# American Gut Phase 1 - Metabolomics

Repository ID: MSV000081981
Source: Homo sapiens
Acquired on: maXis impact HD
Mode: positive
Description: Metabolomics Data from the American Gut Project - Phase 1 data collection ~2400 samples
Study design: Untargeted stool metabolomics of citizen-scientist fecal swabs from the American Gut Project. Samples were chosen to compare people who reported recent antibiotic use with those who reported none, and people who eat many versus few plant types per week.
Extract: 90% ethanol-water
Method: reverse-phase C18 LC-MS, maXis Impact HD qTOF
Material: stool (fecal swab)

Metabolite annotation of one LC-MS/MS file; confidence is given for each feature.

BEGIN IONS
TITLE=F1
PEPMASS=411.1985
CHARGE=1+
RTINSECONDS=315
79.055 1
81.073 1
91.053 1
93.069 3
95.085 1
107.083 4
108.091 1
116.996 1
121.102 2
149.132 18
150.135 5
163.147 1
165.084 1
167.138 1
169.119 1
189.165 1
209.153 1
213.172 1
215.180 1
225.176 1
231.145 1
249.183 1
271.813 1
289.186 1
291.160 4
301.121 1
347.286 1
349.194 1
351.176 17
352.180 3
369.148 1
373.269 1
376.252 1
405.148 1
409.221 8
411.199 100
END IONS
Likely formula C19H32O8 ([M+Na]+, ion C19H32NaO8+).

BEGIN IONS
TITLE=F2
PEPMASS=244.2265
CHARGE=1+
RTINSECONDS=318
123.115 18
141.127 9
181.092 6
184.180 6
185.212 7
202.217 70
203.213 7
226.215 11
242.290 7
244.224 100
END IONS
Main product ions: 226.215 C14H28NO+, 202.217 C12H28NO+, 141.127 C9H17O+. Likely formula C14H29NO2 ([M+H]+, ion C14H30NO2+).
Chance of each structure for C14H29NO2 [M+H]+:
  N-(12-hydroxydodecyl)acetamide, CC(=O)NCCCCCCCCCCCCO 0.46
  N-(1-hydroxydodecan-2-yl)acetamide, CCCCCCCCCCC(CO)NC(C)=O 0.06
  N-[(11R)-11-hydroxydodecyl]acetamide, CC(=O)NCCCCCCCCCCC(C)O 0.04
  other 0.44

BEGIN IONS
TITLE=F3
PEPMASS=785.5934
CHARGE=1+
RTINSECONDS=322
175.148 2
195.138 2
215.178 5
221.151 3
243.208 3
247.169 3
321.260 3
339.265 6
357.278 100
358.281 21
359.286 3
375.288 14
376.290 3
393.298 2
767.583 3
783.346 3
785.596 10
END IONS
Fragment formulas: 375.288 C24H39O3+, 357.278 C24H37O2+, 339.265 C24H35O+, 215.178 C16H23+. Composition C48H81O8+; not identified further. Class: Steroids and steroid derivatives.

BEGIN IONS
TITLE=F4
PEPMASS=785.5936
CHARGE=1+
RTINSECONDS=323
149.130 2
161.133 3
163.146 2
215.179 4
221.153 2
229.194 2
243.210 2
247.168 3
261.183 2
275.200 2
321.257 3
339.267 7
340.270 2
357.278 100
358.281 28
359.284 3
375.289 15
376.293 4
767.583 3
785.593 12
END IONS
Composition C48H81O8+; not identified further. Class: Steroids and steroid derivatives.

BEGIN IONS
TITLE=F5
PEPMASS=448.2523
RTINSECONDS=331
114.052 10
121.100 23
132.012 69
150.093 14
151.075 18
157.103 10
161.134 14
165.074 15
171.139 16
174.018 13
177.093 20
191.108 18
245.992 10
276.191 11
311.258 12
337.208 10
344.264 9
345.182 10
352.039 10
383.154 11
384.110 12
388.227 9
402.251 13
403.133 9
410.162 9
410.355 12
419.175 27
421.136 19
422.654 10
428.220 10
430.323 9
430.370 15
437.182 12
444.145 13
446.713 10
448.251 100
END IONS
No confident match or formula.
